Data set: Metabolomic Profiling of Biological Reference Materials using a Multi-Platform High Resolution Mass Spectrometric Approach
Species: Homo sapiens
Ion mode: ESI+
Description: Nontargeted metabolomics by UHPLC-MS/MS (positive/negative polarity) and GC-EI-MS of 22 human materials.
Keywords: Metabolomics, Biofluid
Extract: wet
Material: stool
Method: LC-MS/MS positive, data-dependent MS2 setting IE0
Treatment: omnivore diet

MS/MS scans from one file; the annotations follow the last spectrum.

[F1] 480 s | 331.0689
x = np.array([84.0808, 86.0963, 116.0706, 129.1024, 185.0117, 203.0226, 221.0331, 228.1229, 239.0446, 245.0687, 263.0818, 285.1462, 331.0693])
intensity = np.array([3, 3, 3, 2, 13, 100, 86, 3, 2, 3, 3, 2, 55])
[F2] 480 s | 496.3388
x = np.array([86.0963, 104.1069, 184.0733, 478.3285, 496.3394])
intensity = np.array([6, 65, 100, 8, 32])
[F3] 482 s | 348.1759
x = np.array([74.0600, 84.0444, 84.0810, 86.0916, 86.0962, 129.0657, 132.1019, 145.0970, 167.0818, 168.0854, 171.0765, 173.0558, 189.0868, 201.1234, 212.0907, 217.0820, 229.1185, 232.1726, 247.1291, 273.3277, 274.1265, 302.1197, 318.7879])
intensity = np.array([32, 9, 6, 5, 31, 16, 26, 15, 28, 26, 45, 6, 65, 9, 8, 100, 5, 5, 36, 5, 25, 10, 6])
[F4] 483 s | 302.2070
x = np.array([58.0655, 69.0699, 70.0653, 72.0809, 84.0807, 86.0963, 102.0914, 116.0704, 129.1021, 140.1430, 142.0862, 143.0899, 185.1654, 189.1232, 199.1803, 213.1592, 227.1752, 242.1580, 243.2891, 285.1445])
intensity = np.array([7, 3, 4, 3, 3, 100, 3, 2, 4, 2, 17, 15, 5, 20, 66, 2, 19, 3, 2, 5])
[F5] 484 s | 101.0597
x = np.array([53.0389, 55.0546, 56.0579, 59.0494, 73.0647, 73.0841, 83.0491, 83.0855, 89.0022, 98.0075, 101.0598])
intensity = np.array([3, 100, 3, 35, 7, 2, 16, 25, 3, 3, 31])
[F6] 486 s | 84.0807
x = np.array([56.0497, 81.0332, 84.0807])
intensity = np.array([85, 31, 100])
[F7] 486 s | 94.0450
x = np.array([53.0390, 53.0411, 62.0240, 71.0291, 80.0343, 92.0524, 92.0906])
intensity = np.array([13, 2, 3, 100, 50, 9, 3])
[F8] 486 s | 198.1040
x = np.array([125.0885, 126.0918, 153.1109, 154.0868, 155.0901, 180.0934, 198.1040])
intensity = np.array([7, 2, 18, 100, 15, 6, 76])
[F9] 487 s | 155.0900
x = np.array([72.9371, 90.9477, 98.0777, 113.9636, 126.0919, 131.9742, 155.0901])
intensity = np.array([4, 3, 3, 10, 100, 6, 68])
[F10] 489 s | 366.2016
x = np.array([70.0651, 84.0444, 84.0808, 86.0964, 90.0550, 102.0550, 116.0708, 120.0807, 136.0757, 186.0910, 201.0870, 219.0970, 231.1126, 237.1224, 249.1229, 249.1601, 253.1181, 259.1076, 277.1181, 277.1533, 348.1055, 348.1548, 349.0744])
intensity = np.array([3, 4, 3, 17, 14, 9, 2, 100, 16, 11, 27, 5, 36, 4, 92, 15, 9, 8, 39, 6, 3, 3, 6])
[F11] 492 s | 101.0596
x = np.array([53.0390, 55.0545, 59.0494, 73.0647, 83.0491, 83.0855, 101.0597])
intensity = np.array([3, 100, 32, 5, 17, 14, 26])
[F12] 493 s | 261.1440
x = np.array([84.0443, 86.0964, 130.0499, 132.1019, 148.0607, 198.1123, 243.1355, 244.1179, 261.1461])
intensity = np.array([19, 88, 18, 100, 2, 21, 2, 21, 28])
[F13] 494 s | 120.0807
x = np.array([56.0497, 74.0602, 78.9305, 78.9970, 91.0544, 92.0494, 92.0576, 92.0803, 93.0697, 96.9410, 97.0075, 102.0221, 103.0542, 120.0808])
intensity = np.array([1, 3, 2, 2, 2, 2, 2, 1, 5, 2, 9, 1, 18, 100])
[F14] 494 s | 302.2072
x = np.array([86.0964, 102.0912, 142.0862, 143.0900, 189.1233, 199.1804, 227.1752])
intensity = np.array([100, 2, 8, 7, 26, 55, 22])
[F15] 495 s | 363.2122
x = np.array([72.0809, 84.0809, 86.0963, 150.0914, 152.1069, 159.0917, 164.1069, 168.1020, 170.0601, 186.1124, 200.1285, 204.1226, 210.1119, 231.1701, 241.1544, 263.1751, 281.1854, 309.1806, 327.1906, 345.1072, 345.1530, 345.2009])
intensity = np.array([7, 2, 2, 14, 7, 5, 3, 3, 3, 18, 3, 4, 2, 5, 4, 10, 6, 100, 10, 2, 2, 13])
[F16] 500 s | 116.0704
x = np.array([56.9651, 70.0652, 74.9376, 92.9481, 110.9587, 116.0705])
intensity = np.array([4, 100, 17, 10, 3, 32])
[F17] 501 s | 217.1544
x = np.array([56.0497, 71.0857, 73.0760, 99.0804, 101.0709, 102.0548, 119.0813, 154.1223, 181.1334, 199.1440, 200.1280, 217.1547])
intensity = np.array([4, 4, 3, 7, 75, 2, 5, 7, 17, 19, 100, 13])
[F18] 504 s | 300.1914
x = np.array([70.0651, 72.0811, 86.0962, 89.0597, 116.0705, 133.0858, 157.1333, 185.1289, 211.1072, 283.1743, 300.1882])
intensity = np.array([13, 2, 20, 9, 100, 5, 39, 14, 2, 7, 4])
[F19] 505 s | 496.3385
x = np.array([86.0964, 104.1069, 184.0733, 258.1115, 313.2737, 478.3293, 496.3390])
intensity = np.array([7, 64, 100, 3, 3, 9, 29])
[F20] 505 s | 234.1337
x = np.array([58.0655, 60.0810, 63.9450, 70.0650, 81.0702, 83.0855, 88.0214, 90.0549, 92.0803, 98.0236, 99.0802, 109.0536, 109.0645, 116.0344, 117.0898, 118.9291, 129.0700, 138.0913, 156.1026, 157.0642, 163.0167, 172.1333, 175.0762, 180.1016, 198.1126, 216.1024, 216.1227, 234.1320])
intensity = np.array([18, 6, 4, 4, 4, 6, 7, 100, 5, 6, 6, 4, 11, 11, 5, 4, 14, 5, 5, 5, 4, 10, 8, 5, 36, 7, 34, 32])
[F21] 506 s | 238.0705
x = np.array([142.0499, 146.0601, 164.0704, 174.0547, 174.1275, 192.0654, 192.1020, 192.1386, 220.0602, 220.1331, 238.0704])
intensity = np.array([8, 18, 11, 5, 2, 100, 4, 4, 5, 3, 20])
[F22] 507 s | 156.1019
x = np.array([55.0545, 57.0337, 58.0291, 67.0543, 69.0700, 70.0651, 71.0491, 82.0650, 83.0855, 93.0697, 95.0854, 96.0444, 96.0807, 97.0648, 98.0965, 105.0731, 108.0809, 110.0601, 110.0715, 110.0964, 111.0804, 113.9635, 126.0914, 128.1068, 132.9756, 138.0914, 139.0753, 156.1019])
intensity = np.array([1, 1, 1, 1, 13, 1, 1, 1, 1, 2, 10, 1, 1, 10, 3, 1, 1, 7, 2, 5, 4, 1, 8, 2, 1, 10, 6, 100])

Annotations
F1 (331.0689): Not annotated.
F2 (496.3388): Level 3: LPC 16:0 | C24H50NO7P | [M+H]+.
F3 (348.1759): C14H26N3O7+; most likely C14H25N3O7 as [M+H]+. No structure assigned.
F4 (302.2070): C14H28N3O4+; most likely C14H27N3O4 as [M+H]+. No structure assigned. Confidence 0.94.
F5 (101.0597): C5H9O2+; most likely C5H8O2 as [M+H]+. No structure assigned. Class: Lactones. Confidence 0.95.
Structure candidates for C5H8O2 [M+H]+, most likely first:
- 5-valerolactone, O=C1CCCCO1: 13%
- pent-2-enoic acid, CCC=CC(=O)O: 9%
- 4-ethyloxetan-2-one, CCC1CC(=O)O1: 5%
- something else: 73%
F6 (84.0807): Ion formula C5H10N+; adduct and structure open. Confidence 1.00.
Structure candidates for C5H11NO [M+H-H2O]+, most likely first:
- Prolinol, OCC1CCCN1: 9%
- piperidin-4-ol, OC1CCNCC1: 4%
- something else: 87%
F7 (94.0450): Unassigned.
F8 (198.1040): Unassigned.
F9 (155.0900): No confident match or formula.
F10 (366.2016): C18H28N3O5+; most likely C18H27N3O5 as [M+H]+. No structure assigned. Class: Polypeptides.
Structure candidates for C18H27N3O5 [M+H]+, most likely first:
- Leu-Tyr-Ala, CC(C)CC(N)C(=O)NC(Cc1ccc(O)cc1)C(=O)NC(C)C(=O)O: 6%
- Ile-Tyr-Ala, CCC(C)C(N)C(=O)NC(Cc1ccc(O)cc1)C(=O)NC(C)C(=O)O: 4%
- something else: 90%
F11 (101.0596): C5H9O2+; most likely C5H8O2 as [M+H]+. No structure assigned. Class: Lactones.
Structure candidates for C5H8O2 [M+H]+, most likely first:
- 5-valerolactone, O=C1CCCCO1: 26%
- pent-2-enoic acid, CCC=CC(=O)O: 9%
- 4-ethyloxetan-2-one, CCC1CC(=O)O1: 5%
- something else: 60%
F12 (261.1440): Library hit: gamma-Glutamylleucine; C11H20N2O5; [M+H]+; CC(C)CC(NC(=O)CCC(N)C(=O)O)C(=O)O. Regioisomers cannot be ruled out by MS2.
F13 (120.0807): Ion formula C8H10N+; adduct and structure open. Possibly formed in the source. Confidence 1.00.
F14 (302.2072): C14H28N3O4+; most likely C14H27N3O4 as [M+H]+. No structure assigned. Confidence 0.91.
F15 (363.2122): C16H31N2O7+; most likely C16H30N2O7 as [M+H]+. No structure assigned. Confidence 0.75.
F16 (116.0704): Ion formula C5H10NO2+; adduct and structure open. Class: Carboxylic acids and derivatives. Possibly formed in the source. Confidence 0.99.
F17 (217.1544): C10H21N2O3+; most likely C10H20N2O3 as [M+H]+. No structure assigned. Confidence 0.99.
Structure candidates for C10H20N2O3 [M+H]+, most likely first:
- CCCCCC(=O)NC(CCN)C(=O)O (in silico): 22%
- something else: 78%
F18 (300.1914): C14H26N3O4+; most likely C14H25N3O4 as [M+H]+. No structure assigned. Confidence 0.99.
Structure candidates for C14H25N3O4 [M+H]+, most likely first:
- Ala-Ile-Pro, CCC(C)C(NC(=O)C(C)N)C(=O)N1CCCC1C(=O)O: 11%
- Ala-Leu-Pro, CC(C)CC(NC(=O)C(C)N)C(=O)N1CCCC1C(=O)O: 9%
- something else: 80%
F19 (496.3385): Lipid: LPC 16:0 (C24H50NO7P, [M+H]+).
F20 (234.1337): C10H20NO5+; most likely C10H19NO5 as [M+H]+. No structure assigned.
Structure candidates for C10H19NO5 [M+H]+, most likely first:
- CC(O)C(C)(C)C(O)C(=O)NCCC(=O)O: 20%
- CCC(C)(CO)C(O)C(=O)NCCC(=O)O (in silico): 10%
- CC(C)(CCO)C(O)C(=O)NCCC(=O)O: 3%
- something else: 67%
F21 (238.0705): C11H12NO5+; most likely C11H11NO5 as [M+H]+. No structure assigned. Confidence 0.94.
F22 (156.1019): Ion formula C8H14NO2+; adduct and structure open. Possibly formed in the source. Confidence 0.99.
